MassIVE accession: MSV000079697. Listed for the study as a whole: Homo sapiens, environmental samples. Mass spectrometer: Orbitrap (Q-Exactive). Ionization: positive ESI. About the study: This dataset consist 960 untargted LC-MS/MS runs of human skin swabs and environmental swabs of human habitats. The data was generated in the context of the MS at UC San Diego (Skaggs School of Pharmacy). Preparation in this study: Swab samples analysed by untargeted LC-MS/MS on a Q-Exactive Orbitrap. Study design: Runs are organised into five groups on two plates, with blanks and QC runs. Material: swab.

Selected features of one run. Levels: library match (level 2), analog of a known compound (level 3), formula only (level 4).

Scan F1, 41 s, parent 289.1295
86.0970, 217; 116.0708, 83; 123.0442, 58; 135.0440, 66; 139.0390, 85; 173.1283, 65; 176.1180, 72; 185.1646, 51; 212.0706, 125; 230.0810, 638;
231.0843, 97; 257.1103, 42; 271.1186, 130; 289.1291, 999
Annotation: Assigned ions: 271.1186 C14H15N4O2+, 230.0810 C13H12NO3+, 212.0706 C13H10NO2+, 139.0390 C7H7O3+, 116.0708 C5H10NO2+, 86.0970 C5H12N+. Composition C14H17N4O3+; not identified further. Estimated probability 0.93.

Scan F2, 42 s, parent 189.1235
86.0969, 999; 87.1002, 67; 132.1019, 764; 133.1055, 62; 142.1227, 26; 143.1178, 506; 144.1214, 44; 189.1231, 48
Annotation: Assigned ions: 143.1178 C7H15N2O+, 132.1019 C6H14NO2+, 86.0969 C5H12N+. Composition C8H17N2O3+; not identified further. Likely class: Carboxylic acids and derivatives. Estimated probability 1.00.

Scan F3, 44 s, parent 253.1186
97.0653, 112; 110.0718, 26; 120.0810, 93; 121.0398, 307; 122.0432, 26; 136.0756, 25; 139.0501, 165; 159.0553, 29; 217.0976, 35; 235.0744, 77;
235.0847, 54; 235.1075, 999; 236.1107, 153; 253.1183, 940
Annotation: Fragment formulas: 235.1075 C12H15N2O3+, 139.0501 C6H7N2O2+, 121.0398 C6H5N2O+, 97.0653 C6H9O+. C12H17N2O4+; most likely C12H16N2O4 as [M+H]+. No structure assigned. Estimated probability 0.75.

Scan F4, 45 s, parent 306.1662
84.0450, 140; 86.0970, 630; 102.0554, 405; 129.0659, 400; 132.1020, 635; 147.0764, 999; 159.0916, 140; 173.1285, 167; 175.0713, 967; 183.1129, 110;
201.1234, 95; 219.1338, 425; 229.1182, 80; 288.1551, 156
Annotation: Main product ions: 175.0713 C6H11N2O4+, 147.0764 C5H11N2O3+. C12H24N3O6+; most likely C12H23N3O6 as [M+H]+. No structure assigned. Likely class: Polypeptides. Estimated probability 0.98.
Possible structures for C12H23N3O6 [M+H]+ (probability): 0.49 Ser-Ser-Leu, CC(C)CC(NC(=O)C(CO)NC(=O)C(N)CO)C(=O)O; 0.10 Ser-Ser-Ile, CCC(C)C(NC(=O)C(CO)NC(=O)C(N)CO)C(=O)O; 0.41 not listed

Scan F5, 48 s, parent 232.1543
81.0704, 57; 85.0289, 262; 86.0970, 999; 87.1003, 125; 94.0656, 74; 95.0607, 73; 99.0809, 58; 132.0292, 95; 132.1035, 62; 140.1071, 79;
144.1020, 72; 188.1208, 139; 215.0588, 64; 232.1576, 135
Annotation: Fragments: 140.1071 C8H14NO+, 132.0292 C4H6NO4+, 86.0970 C5H12N+, 85.0289 C4H5O2+. Composition C11H22NO4+; not identified further. Estimated probability 1.00.

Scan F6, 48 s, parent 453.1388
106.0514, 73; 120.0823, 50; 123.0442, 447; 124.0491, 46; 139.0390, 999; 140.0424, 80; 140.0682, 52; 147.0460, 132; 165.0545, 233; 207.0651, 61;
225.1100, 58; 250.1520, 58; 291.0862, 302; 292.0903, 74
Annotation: Fragments: 291.0862 C15H15O6+, 139.0390 C7H7O3+, 123.0442 C7H7O2+. C21H25O11+; most likely C21H24O11 as [M+H]+. No structure assigned. Likely class: Flavonoids. Estimated probability 0.98.
Possible structures for C21H24O11 [M+H]+ (probability): 0.50 Catechin 7-O-glucopyranoside, OCC1OC(Oc2cc(O)c3c(c2)OC(c2ccc(O)c(O)c2)C(O)C3)C(O)C(O)C1O; 0.17 Catechin-5-O-glucoside, OCC1OC(Oc2cc(O)cc3c2CC(O)C(c2ccc(O)c(O)c2)O3)C(O)C(O)C1O; 0.07 Catechin 4'-O-glucopyranoside, OCC1OC(Oc2ccc(C3Oc4cc(O)cc(O)c4CC3O)cc2O)C(O)C(O)C1O; 0.05 Catechin 3'-glucoside, OCC1OC(Oc2cc(C3Oc4cc(O)cc(O)c4CC3O)ccc2O)C(O)C(O)C1O; 0.21 not listed

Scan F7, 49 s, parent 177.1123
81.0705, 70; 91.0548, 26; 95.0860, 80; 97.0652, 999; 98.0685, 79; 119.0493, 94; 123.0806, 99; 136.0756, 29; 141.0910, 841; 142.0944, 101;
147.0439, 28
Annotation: Fragment formulas: 141.0910 C8H13O2+, 123.0806 C8H11O+, 97.0652 C6H9O+. C8H17O4+; most likely C8H16O4 as [M+H]+. No structure assigned. Estimated probability 0.97.
Possible structures for C8H16O4 [M+H]+ (probability): 0.18 CC(O)C1(O)CCC(O)OC1C (in silico); 0.04 2,3-Dihydropyrenophorolic acid, CC(O)CCC(O)CCC(=O)O; 0.78 not listed

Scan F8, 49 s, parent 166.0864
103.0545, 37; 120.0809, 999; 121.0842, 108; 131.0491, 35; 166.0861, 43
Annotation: Composition C9H12NO2+; not identified further. Estimated probability 1.00.

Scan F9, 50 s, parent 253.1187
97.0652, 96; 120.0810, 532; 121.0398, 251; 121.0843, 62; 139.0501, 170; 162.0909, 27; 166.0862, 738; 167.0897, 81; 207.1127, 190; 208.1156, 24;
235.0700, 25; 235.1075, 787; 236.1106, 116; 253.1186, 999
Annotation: Fragment formulas: 235.1075 C12H15N2O3+, 207.1127 C11H15N2O2+, 166.0862 C9H12NO2+, 139.0501 C6H7N2O2+, 121.0398 C6H5N2O+, 120.0810 C8H10N+. C12H17N2O4+; most likely C12H16N2O4 as [M+H]+. No structure assigned. Estimated probability 0.77.

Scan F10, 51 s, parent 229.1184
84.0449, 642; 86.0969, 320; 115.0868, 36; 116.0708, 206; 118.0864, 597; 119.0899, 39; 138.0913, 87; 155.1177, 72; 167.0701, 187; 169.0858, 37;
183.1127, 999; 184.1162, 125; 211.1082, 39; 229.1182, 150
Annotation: Neutral losses: CH2O2 (formic acid (or H2O + CO)) to 183.1127. C10H16N2O4, [M+H]+: Pyroglutamylvaline or an isomer (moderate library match). CC(C)C(NC(=O)C1CCC(=O)N1)C(=O)O. (Organic acids and derivatives > Carboxylic acids and derivatives)

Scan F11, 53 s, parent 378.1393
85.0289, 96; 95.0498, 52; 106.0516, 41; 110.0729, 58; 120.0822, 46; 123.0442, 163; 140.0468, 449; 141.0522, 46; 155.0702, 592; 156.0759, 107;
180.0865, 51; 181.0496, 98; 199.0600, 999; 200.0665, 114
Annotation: Fragment formulas: 199.0600 C9H11O5+, 155.0702 C8H11O3+. [M+NH4]+ of C15H20O10: Glucosyringic acid, COc1cc(C(=O)O)cc(OC)c1OC1OC(CO)C(O)C(O)C1O, or an isomer much like it. Likely class: Tannins. Estimated probability 0.94.
Possible structures for C15H20O10 [M+NH4]+ (probability): 0.40 Glucosyringic acid, COc1cc(C(=O)O)cc(OC)c1OC1OC(CO)C(O)C(O)C1O; 0.12 Benzoic acid + 1O, 2MeO, O-Hex, COc1cc(C(=O)OC2OC(CO)C(O)C(O)C2O)cc(OC)c1O; 0.48 not listed

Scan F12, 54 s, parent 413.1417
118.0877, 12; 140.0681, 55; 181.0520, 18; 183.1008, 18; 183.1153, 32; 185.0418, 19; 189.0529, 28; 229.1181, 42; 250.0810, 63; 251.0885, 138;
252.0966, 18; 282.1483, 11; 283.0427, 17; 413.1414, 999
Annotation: Main product ions: 251.0885 C11H16NaO5+, 189.0529 C9H10NaO3+, 185.0418 C6H10NaO5+, 183.1008 C10H15O3+. C17H26NaO10+; most likely C17H26O10 as [M+Na]+. No structure assigned. Estimated probability 0.94.
Possible structures for C17H26O10 [M+Na]+ (probability): 0.48 COc1cc(CC(O)CO)cc(OC)c1OC1OC(CO)C(O)C(O)C1O; 0.52 not listed

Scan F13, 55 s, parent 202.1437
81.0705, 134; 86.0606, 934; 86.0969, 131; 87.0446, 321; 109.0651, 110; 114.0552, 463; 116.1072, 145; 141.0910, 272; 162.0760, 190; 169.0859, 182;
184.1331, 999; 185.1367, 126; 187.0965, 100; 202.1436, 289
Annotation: Fragments: 184.1331 C10H18NO2+, 114.0552 C5H8NO2+, 87.0446 C4H7O2+, 86.0606 C4H8NO+. C10H20NO3+; most likely C10H19NO3 as [M+H]+. No structure assigned. Estimated probability 0.93.

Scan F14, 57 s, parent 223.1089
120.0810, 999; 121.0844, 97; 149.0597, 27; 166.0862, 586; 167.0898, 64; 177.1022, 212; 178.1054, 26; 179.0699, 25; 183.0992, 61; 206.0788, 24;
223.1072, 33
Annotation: Losses: CH2O2 (formic acid (or H2O + CO)) to 177.1022. Marker ions: 120.0810 phenylalanine immonium. [M+H]+, C11H14N2O3, NCC(=O)NC(Cc1ccccc1)C(=O)O, Glycyl-L-phenylalanine [level 2] Regioisomers cannot be ruled out by MS2. Compound class: Carboxylic acids and derivatives.

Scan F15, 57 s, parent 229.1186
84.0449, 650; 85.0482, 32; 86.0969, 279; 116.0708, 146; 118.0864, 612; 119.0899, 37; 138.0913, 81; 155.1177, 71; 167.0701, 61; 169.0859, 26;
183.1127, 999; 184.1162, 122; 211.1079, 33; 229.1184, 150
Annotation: The precursor loses CH2O2 (formic acid (or H2O + CO)) to 183.1127. Level 3: C10H16N2O4 | [M+H]+ | Pyroglutamylvaline or isomer | C(=O)(O)C(NC(=O)C1CCC(=O)N1)C(C)C. Belongs to Organic acids and derivatives > Carboxylic acids and derivatives.

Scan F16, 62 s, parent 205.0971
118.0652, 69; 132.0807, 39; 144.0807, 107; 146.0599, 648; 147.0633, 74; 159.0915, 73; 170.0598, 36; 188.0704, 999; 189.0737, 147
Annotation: Neutral losses: H3N (ammonia) to 188.0704. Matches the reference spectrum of Tryptophan. Formula C11H12N2O2, ion [M+H]+, structure NC(Cc1c[nH]c2ccccc12)C(=O)O. Could also be O=C(O)CNCc1c[nH]c2ccccc12.

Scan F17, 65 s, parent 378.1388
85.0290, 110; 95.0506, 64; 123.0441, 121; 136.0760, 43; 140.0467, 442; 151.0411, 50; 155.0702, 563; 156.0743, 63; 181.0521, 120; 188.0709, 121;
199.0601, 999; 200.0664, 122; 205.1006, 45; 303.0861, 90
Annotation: Fragments: 199.0601 C9H11O5+, 188.0709 C11H10NO2+, 155.0702 C8H11O3+, 123.0441 C7H7O2+. [M+NH4]+ of C15H20O10: Glucosyringic acid, COc1cc(C(=O)O)cc(OC)c1OC1OC(CO)C(O)C(O)C1O, or an isomer much like it. Estimated probability 0.93.
Possible structures for C15H20O10 [M+NH4]+ (probability): 0.40 Glucosyringic acid, COc1cc(C(=O)O)cc(OC)c1OC1OC(CO)C(O)C(O)C1O; 0.12 Benzoic acid + 1O, 2MeO, O-Hex, COc1cc(C(=O)OC2OC(CO)C(O)C(O)C2O)cc(OC)c1O; 0.48 not listed

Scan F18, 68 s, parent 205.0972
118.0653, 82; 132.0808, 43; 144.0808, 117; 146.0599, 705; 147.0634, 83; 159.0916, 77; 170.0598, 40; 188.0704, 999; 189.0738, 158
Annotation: Peaks explained: 188.0704 C11H10NO2+, 146.0599 C9H8NO+, 144.0808 C10H10N+. Putatively Tryptophan (C11H12N2O2, [M+H]+): NC(Cc1c[nH]c2ccccc12)C(=O)O The spectrum does not separate it from O=C(O)CNCc1c[nH]c2ccccc12. Belongs to Indoles and derivatives.

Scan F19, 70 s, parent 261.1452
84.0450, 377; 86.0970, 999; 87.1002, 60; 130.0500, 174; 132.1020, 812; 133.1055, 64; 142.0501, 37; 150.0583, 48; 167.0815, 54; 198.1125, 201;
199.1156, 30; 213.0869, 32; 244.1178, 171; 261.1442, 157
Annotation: Neutral losses: C5H7NO3 (pyroglutamic acid) to 132.1020. Marker ions: 86.0970 leucine/isoleucine immonium. gamma-Glutamylleucine, C11H20N2O5, [M+H]+, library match (level 2). SMILES CC(C)CC(NC(=O)CCC(N)C(=O)O)C(=O)O Isomers are not excluded. Class: Organic acids and derivatives > Carboxylic acids and derivatives.

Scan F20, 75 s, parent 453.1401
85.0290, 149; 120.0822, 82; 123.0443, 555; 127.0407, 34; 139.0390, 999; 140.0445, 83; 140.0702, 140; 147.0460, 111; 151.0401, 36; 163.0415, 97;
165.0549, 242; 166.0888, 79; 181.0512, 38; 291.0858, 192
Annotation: Assigned ions: 291.0858 C15H15O6+, 165.0549 C9H9O3+, 139.0390 C7H7O3+, 123.0443 C7H7O2+, 85.0290 C4H5O2+. C21H25O11+; most likely C21H24O11 as [M+H]+. No structure assigned. Estimated probability 0.97.
Possible structures for C21H24O11 [M+H]+ (probability): 0.50 Catechin 7-O-glucopyranoside, OCC1OC(Oc2cc(O)c3c(c2)OC(c2ccc(O)c(O)c2)C(O)C3)C(O)C(O)C1O; 0.17 Catechin-5-O-glucoside, OCC1OC(Oc2cc(O)cc3c2CC(O)C(c2ccc(O)c(O)c2)O3)C(O)C(O)C1O; 0.07 Catechin 4'-O-glucopyranoside, OCC1OC(Oc2ccc(C3Oc4cc(O)cc(O)c4CC3O)cc2O)C(O)C(O)C1O; 0.05 Catechin 3'-glucoside, OCC1OC(Oc2cc(C3Oc4cc(O)cc(O)c4CC3O)ccc2O)C(O)C(O)C1O; 0.21 not listed

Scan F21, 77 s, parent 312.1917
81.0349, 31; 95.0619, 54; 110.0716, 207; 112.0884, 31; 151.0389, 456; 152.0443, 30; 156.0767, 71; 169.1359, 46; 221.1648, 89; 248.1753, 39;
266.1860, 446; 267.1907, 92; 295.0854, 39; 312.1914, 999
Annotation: Fragments: 266.1860 C14H24N3O2+, 221.1648 C13H21N2O+, 151.0389 C8H7O3+, 110.0716 C5H8N3+. C15H26N3O4+; most likely C15H25N3O4 as [M+H]+. No structure assigned. Likely class: Carboxylic acids and derivatives. Estimated probability 0.92.
Possible structures for C15H25N3O4 [M+H]+ (probability): 0.09 CCCCCC1OC(O)CC1n1cnc(CC(N)C(=O)O)c1; 0.06 O=C(CCCCCCCCO)NC(Cc1cnc[nH]1)C(=O)O (in silico); 0.85 not listed

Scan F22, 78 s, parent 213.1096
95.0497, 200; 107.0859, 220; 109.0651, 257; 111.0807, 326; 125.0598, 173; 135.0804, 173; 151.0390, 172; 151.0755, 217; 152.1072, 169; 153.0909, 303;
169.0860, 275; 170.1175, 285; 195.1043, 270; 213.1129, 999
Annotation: Fragments: 169.0860 C9H13O3+, 153.0909 C9H13O2+, 111.0807 C7H11O+. Composition C11H17O4+; not identified further. Estimated probability 0.90.

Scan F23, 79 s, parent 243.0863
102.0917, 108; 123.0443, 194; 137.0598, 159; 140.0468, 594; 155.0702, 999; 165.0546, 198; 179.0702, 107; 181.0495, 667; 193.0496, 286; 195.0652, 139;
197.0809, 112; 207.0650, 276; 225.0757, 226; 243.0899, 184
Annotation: Fragments: 193.0496 C10H9O4+, 181.0495 C9H9O4+, 155.0702 C8H11O3+. C11H15O6+; most likely C11H14O6 as [M+H]+. No structure assigned. Estimated probability 0.98.
Possible structures for C11H14O6 [M+H]+ (probability): 0.48 2,3-dihydroxy-1-(4-hydroxy-3,5-dimethoxyphenyl)propan-1-one, COc1cc(C(=O)C(O)CO)cc(OC)c1O; 0.04 methyl 2-hydroxy-2-(4-hydroxy-3,5-dimethoxyphenyl)acetate, COC(=O)C(O)c1cc(OC)c(O)c(OC)c1; 0.48 not listed

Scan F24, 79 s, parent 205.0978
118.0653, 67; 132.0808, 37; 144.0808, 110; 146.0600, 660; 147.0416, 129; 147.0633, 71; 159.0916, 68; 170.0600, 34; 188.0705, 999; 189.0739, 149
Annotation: Peaks explained: 188.0705 C11H10NO2+, 159.0916 C10H11N2+, 146.0600 C9H8NO+, 144.0808 C10H10N+, 132.0808 C9H10N+, 118.0653 C8H8N+. [M+H]+ of Tryptophan (C11H12N2O2); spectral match. NC(Cc1c[nH]c2ccccc12)C(=O)O Alternative with the same formula: O=C(O)CNCc1c[nH]c2ccccc12. (Organoheterocyclic compounds / Indoles and derivatives)

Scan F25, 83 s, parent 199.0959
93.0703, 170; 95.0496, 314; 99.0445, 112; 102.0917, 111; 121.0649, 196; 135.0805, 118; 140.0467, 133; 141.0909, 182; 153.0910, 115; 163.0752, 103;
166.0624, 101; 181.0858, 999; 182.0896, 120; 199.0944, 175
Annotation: Fragments: 181.0858 C10H13O3+, 121.0649 C8H9O+, 95.0496 C6H7O+. Composition C10H15O4+; not identified further. Estimated probability 1.00.

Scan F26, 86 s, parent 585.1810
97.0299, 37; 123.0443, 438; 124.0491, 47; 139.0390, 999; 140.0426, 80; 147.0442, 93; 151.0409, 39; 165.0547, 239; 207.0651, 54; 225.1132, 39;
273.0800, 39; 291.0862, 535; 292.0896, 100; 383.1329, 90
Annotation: Fragments: 383.1329 C18H23O9+, 291.0862 C15H15O6+, 165.0547 C9H9O3+, 147.0442 C9H7O2+, 139.0390 C7H7O3+, 123.0443 C7H7O2+. C26H33O15+; most likely C26H32O15 as [M+H]+. No structure assigned. Likely class: Flavonoids. Estimated probability 0.98.

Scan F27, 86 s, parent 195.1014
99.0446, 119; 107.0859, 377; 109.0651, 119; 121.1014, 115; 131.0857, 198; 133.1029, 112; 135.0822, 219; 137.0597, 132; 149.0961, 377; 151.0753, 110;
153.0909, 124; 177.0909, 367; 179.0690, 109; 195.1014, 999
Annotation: Fragment formulas: 177.0909 C11H13O2+, 149.0961 C10H13O+, 107.0859 C8H11+. Composition C11H15O3+; not identified further. Estimated probability 1.00.

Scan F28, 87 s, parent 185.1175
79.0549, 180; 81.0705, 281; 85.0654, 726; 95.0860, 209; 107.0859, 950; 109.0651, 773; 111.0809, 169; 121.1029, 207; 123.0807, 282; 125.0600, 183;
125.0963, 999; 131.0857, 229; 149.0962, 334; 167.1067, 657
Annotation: Peaks explained: 125.0963 C8H13O+, 109.0651 C7H9O+, 107.0859 C8H11+. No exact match. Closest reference: 6-[(2Z)-pent-2-en-1-yl]oxan-2-one, CCC=CCC1CCCC(=O)O1 ([M+H]+ 169.1223), shifted by +15.9949 (+O). Likely C10H16O3, observed as [M+H]+. The formula is firmer than the structure.

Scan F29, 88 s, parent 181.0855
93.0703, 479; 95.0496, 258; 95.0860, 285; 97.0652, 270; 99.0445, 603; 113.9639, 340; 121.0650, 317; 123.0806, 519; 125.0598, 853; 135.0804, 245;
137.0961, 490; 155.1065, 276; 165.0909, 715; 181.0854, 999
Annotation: Tentative composition C10H13O3+. Estimated probability 0.88.

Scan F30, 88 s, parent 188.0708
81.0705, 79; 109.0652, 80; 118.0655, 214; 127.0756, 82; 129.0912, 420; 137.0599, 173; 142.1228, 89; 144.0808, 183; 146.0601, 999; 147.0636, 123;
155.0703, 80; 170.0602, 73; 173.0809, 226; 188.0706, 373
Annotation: Assigned ions: 170.0602 C11H8NO+, 146.0601 C9H8NO+, 144.0808 C10H10N+, 118.0655 C8H8N+. Composition C11H10NO2+; not identified further. Estimated probability 1.00.
